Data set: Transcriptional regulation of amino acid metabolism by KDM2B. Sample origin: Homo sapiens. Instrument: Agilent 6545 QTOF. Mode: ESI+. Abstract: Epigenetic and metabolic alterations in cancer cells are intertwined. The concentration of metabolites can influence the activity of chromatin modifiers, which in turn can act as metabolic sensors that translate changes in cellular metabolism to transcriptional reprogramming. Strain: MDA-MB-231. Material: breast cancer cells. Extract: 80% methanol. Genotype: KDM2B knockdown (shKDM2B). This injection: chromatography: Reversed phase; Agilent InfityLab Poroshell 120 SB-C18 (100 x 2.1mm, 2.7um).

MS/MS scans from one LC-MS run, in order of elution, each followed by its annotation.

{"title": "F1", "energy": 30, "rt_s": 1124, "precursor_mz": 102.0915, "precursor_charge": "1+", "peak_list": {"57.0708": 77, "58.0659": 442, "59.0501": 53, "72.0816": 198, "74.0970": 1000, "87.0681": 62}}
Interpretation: Assigned ions: 74.0970 C4H12N+, 72.0816 C4H10N+, 58.0659 C3H8N+, 57.0708 C4H9+. Ion formula C5H12NO+; adduct and structure open.

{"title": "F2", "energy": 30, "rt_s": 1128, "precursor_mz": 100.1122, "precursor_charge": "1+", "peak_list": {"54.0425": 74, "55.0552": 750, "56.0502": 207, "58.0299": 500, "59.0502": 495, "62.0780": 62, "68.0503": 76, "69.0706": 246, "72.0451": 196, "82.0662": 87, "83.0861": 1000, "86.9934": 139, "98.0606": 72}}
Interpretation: Fragment formulas: 83.0861 C6H11+, 55.0552 C4H7+. C6H14N+; most likely C6H13N as [M+H]+. No structure assigned.
Chance of each structure for C6H13N [M+H]+: Cyclohexylamine, NC1CCCCC1, p=21%; other, p=79%

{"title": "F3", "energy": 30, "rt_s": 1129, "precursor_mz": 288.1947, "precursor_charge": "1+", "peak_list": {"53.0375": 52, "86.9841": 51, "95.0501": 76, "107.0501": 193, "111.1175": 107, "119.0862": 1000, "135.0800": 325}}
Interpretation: C18H26NO2+; most likely C18H22O2 as [M+NH4]+. No structure assigned.
Chance of each structure for C18H22O2 [M+NH4]+: Dicumyl peroxide, CC(C)(OOC(C)(C)c1ccccc1)c1ccccc1, p=10%; other, p=90%

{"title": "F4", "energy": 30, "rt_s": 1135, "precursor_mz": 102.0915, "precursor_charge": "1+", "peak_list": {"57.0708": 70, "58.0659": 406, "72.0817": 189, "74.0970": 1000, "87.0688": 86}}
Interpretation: Peaks explained: 74.0970 C4H12N+, 58.0659 C3H8N+. Ion formula C5H12NO+; adduct and structure open.

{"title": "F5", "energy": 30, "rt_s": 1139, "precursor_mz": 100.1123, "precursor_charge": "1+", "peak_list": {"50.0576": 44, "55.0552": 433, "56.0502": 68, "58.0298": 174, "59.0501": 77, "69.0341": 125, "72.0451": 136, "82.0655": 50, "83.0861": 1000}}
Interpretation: Fragment formulas: 83.0861 C6H11+, 55.0552 C4H7+. Ion formula C6H14N+; adduct and structure open.

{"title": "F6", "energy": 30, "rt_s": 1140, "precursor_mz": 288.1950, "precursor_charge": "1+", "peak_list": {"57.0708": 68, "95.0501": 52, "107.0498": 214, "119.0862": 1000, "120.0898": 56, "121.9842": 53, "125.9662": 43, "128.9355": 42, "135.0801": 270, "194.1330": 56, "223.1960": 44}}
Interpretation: Fragment formulas: 135.0801 C9H11O+, 119.0862 C9H11+, 107.0498 C7H7O+. C18H26NO2+; most likely C18H22O2 as [M+NH4]+. No structure assigned.
Chance of each structure for C18H22O2 [M+NH4]+: Dicumyl peroxide, CC(C)(OOC(C)(C)c1ccccc1)c1ccccc1, p=10%; other, p=90%

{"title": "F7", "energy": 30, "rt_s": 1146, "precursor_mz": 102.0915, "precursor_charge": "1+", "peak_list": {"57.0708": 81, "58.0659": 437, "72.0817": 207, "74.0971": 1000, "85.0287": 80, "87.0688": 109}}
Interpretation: Fragments: 74.0971 C4H12N+, 72.0817 C4H10N+, 58.0659 C3H8N+, 57.0708 C4H9+. Ion formula C5H12NO+; adduct and structure open.

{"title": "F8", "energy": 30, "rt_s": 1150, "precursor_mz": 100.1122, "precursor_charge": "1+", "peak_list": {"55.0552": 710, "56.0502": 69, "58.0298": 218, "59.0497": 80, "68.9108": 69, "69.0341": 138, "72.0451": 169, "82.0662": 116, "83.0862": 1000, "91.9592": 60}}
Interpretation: Peaks explained: 83.0862 C6H11+, 56.0502 C3H6N+, 55.0552 C4H7+. Ion formula C6H14N+; adduct and structure open.

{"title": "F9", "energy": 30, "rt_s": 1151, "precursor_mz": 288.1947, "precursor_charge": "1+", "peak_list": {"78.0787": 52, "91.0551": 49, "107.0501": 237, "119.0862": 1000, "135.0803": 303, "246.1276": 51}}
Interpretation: C18H26NO2+; most likely C18H22O2 as [M+NH4]+. No structure assigned.
Chance of each structure for C18H22O2 [M+NH4]+: Dicumyl peroxide, CC(C)(OOC(C)(C)c1ccccc1)c1ccccc1, p=10%; other, p=90%

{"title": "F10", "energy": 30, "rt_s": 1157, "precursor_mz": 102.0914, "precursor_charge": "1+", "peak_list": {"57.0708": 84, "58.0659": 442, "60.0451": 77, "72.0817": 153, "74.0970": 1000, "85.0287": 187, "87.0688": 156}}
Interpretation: Main product ions: 74.0970 C4H12N+, 72.0817 C4H10N+, 58.0659 C3H8N+, 57.0708 C4H9+. Ion formula C5H12NO+; adduct and structure open.

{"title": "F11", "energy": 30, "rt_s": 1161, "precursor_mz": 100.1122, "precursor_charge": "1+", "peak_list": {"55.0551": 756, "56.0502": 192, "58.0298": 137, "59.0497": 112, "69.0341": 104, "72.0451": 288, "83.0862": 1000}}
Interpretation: C6H14N+; most likely C6H13N as [M+H]+. No structure assigned.
Chance of each structure for C6H13N [M+H]+: Cyclohexylamine, NC1CCCCC1, p=43%; other, p=57%

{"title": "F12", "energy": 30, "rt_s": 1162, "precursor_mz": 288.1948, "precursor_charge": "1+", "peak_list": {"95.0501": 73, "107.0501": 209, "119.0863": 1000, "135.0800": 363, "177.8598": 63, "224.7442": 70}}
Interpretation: Fragments: 135.0800 C9H11O+, 119.0863 C9H11+. C18H26NO2+; most likely C18H22O2 as [M+NH4]+. No structure assigned.
Chance of each structure for C18H22O2 [M+NH4]+: Dicumyl peroxide, CC(C)(OOC(C)(C)c1ccccc1)c1ccccc1, p=10%; other, p=90%

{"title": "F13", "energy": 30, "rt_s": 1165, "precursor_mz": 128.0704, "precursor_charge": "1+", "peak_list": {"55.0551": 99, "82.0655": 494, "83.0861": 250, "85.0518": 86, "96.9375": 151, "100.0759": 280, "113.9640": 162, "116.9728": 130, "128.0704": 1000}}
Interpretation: Fragments: 100.0759 C5H10NO+, 82.0655 C5H8N+, 55.0551 C4H7+. Ion formula C6H10NO2+; adduct and structure open.
Chance of each structure for C6H9NO2 [M+H]+: N-[(2S)-1-oxopent-4-en-2-yl]formamide, C=CCC(C=O)NC=O, p=5%; 3-(aminomethyl)buta-1,3-dien-2-yl formate, C=C(CN)C(=C)OC=O, p=4%; 2,3,4,5-tetrahydropyridin-4-yl formate, O=COC1CC=NCC1, p=3%; other, p=88%

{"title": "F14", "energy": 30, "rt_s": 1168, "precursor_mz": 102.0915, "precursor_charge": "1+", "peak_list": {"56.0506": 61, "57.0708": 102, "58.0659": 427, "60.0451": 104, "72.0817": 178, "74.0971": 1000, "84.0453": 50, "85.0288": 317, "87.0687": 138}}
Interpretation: Main product ions: 74.0971 C4H12N+, 72.0817 C4H10N+, 58.0659 C3H8N+. Ion formula C5H12NO+; adduct and structure open.

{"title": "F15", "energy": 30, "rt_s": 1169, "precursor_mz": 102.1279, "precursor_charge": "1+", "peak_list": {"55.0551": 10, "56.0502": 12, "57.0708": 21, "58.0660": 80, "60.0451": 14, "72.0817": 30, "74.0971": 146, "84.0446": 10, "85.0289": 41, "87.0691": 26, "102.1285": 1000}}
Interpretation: Peaks explained: 74.0971 C4H12N+, 72.0817 C4H10N+, 58.0660 C3H8N+, 57.0708 C4H9+, 55.0551 C4H7+. C6H16N+; most likely C6H15N as [M+H]+. No structure assigned. Likely class: Organonitrogen compounds.
Chance of each structure for C6H15N [M+H]+: Triethylamine, CCN(CC)CC, p=40%; hexylamine, CCCCCCN, p=5%; other, p=55%

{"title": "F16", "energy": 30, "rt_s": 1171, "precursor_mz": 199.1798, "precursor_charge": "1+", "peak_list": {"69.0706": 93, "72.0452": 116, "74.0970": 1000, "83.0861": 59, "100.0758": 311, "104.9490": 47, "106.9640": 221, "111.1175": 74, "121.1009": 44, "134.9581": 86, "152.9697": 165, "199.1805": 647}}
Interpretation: Main product ions: 100.0758 C5H10NO+, 74.0970 C4H12N+, 72.0452 C3H6NO+, 69.0706 C5H9+. C11H23N2O+; most likely C11H22N2O as [M+H]+. No structure assigned. Likely class: Organic carbonic acids and derivatives.
Chance of each structure for C11H22N2O [M+H]+: 3-cyclohexyl-1,1-diethylurea, CCN(CC)C(=O)NC1CCCCC1, p=20%; other, p=80%

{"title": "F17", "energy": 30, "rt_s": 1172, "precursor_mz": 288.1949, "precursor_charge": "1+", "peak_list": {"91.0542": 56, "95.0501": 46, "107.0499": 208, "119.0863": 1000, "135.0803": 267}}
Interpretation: Fragment formulas: 135.0803 C9H11O+, 119.0863 C9H11+, 107.0499 C7H7O+, 91.0542 C7H7+. C18H26NO2+; most likely C18H22O2 as [M+NH4]+. No structure assigned. Likely class: Benzene and substituted derivatives.
Chance of each structure for C18H22O2 [M+NH4]+: Dicumyl peroxide, CC(C)(OOC(C)(C)c1ccccc1)c1ccccc1, p=10%; other, p=90%

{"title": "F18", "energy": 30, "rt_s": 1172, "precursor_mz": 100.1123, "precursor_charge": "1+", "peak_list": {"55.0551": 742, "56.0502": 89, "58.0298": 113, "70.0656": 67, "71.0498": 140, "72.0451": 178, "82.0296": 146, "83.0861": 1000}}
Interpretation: Fragments: 83.0861 C6H11+, 55.0551 C4H7+. Ion formula C6H14N+; adduct and structure open.

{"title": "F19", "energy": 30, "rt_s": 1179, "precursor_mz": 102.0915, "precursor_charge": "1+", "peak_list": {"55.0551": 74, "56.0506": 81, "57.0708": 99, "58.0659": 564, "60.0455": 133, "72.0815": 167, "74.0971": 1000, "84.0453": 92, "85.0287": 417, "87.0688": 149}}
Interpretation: Main product ions: 74.0971 C4H12N+, 72.0815 C4H10N+, 60.0455 C2H6NO+, 58.0659 C3H8N+, 57.0708 C4H9+, 56.0506 C3H6N+. Ion formula C5H12NO+; adduct and structure open.

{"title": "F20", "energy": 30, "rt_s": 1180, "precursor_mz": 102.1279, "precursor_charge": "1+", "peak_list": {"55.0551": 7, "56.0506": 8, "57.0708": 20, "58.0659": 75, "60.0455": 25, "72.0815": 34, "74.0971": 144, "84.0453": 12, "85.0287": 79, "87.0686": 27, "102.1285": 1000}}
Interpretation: Fragments: 74.0971 C4H12N+, 72.0815 C4H10N+, 58.0659 C3H8N+. C6H16N+; most likely C6H15N as [M+H]+. No structure assigned. Likely class: Organonitrogen compounds.
Chance of each structure for C6H15N [M+H]+: Triethylamine, CCN(CC)CC, p=41%; hexylamine, CCCCCCN, p=5%; other, p=54%
